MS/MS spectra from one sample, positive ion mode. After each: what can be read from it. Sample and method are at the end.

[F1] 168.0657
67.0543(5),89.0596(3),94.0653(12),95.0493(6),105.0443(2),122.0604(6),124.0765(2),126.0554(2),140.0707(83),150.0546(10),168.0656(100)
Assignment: C8H10NO3+; most likely C8H9NO3 as [M+H]+. No structure assigned. Eluted at 184 s.
Peak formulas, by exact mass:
  168.0656 C8H10NO3+ precursor
  150.0546 C8H8NO2+ (loss of H2O)
  140.0707 C7H10NO2+ (loss of CO)
  122.0604 C7H8NO+ (loss of CH2O2)
  95.0493 C6H7O+ (loss of C2H3NO2)
  94.0653 C6H8N+ (loss of C2H2O3)
  67.0543 C5H7+

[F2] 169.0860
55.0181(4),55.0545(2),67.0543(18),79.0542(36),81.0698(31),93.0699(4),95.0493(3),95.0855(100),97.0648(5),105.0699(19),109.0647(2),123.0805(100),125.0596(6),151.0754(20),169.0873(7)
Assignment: Level 3: related to the [M+H]+ ion of Terrein, CCCC1CC(=O)C(=O)C1=O, with +CH2 (+14.0157 Da). Likely C9H12O3, observed as [M+H]+. Likely change: one more CH2 (methylated form or homolog). The formula is firmer than the structure. Eluted at 234 s.
Peak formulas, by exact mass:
  169.0873 C9H13O3+ precursor
  151.0754 C9H11O2+ (loss of H2O)
  125.0596 C7H9O2+ (loss of C2H4O)
  123.0805 C8H11O+ (loss of CH2O2)
  109.0647 C7H9O+ (loss of C2H4O2)
  105.0699 C8H9+ (loss of CH2O2 + H2O)
  97.0648 C6H9O+ (loss of C3H4O2)
  95.0855 C7H11+ (loss of C2H2O3)
  95.0493 C6H7O+ (loss of C3H6O2)
  93.0699 C7H9+ (loss of C2H4O3)
  81.0698 C6H9+ (loss of C3H4O3)
  79.0542 C6H7+ (loss of C3H6O3)
  67.0543 C5H7+
  55.0545 C4H7+
  55.0181 C3H3O+

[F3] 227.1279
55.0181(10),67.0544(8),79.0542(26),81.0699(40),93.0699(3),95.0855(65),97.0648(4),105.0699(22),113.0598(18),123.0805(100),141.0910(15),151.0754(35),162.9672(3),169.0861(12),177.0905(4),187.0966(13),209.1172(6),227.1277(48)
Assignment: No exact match. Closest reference: Cantharidin, CC12C(=O)OC(=O)C1(C)C1CCC2O1 ([M+H]+ 197.0808), shifted by +30.0470 (+C2H6). That gives C12H18O4 ([M+H]+). The formula is firmer than the structure. Eluted at 237 s.
Peak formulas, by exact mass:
  227.1277 C12H19O4+ precursor
  209.1172 C12H17O3+ (loss of H2O)
  169.0861 C9H13O3+ (loss of C3H6O)
  151.0754 C9H11O2+ (loss of C3H8O2)
  141.0910 C8H13O2+ (loss of C4H6O2)
  123.0805 C8H11O+
  105.0699 C8H9+
  95.0855 C7H11+
  93.0699 C7H9+
  81.0699 C6H9+
  79.0542 C6H7+
  67.0544 C5H7+

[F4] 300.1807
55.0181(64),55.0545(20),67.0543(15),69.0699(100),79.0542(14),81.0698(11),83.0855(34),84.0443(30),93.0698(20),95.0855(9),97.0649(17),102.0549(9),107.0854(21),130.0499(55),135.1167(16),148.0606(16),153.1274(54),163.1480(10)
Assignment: Composition C15H26NO5+; not identified further. Class: Carboxylic acids and derivatives. Eluted at 345 s.
Peak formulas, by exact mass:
  163.1480 C12H19+
  153.1274 C10H17O+
  148.0606 C5H10NO4+
  135.1167 C10H15+
  130.0499 C5H8NO3+
  107.0854 C8H11+
  102.0549 C4H8NO2+
  97.0649 C6H9O+
  95.0855 C7H11+
  93.0698 C7H9+
  84.0443 C4H6NO+
  83.0855 C6H11+
  81.0698 C6H9+
  79.0542 C6H7+
  69.0699 C5H9+
  67.0543 C5H7+
  55.0545 C4H7+
  55.0181 C3H3O+

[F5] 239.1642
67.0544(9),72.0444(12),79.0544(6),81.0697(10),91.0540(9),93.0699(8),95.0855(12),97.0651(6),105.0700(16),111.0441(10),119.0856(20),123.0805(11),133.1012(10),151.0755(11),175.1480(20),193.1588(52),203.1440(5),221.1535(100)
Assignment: Level 2: 3,4-Dimethyl-5-pentyl-2-furanpropanoic acid | C14H22O3 | [M+H]+ | CCCCCc1oc(CCC(=O)O)c(C)c1C. Eluted at 361 s.
Peak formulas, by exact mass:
  221.1535 C14H21O2+ (loss of H2O)
  203.1440 C14H19O+ (loss of 2 H2O)
  193.1588 C13H21O+ (loss of CH2O2)
  175.1480 C13H19+ (loss of CH2O2 + H2O)
  151.0755 C9H11O2+ (loss of C5H12O)
  133.1012 C10H13+
  123.0805 C8H11O+
  119.0856 C9H11+
  105.0700 C8H9+
  95.0855 C7H11+
  93.0699 C7H9+
  91.0540 C7H7+
  81.0697 C6H9+
  79.0544 C6H7+
  67.0544 C5H7+

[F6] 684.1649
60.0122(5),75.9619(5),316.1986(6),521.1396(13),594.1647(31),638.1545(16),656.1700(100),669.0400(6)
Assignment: Ion C24H27FN9O14+; neutral C24H26FN9O14, RDBE 16; structure open. Eluted at 369 s.
Peak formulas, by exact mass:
  656.1700 C23H27FN9O13+ (loss of CO)
  638.1545 C23H26N8O14+•
  594.1647 C22H26N8O12+•

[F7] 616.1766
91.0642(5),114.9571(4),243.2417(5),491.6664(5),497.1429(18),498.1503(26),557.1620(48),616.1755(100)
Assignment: Unknown. Eluted at 415 s.

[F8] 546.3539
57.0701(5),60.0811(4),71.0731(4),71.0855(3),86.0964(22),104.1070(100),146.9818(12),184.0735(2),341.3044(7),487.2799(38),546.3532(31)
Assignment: Composition C26H54NNaO7P+; not identified further. Eluted at 492 s.
Peak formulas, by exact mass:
  546.3532 C26H54NNaO7P+ precursor
  487.2799 C23H45NaO7P+ (loss of C3H9N)
  341.3044 C21H41O3+
  146.9818 C2H5NaO4P+
  104.1070 C5H14NO+
  86.0964 C5H12N+
  60.0811 C3H10N+
  57.0701 C4H9+

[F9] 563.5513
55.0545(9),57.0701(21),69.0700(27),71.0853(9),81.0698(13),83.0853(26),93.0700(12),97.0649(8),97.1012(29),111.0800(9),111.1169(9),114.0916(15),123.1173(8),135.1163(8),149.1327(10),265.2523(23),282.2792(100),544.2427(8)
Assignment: Composition C36H71N2O2+; not identified further. Class: Fatty Acyls. Eluted at 516 s.
Peak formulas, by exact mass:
  282.2792 C18H36NO+
  265.2523 C18H33O+
  149.1327 C11H17+
  135.1163 C10H15+
  123.1173 C9H15+
  114.0916 C6H12NO+
  111.1169 C8H15+
  111.0800 C7H11O+
  97.1012 C7H13+
  97.0649 C6H9O+
  93.0700 C7H9+
  83.0853 C6H11+
  81.0698 C6H9+
  71.0853 C5H11+
  69.0700 C5H9+
  57.0701 C4H9+
  55.0545 C4H7+

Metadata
Organism: Mus musculus
Mass spectrometer: Q Exactive
Preparation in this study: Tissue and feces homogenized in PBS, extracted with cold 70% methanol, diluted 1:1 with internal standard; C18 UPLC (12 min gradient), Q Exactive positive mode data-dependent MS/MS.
Sample metadata: material: blood serum; extract: 70% methanol
Title: BAAT knockout mouse metabolome
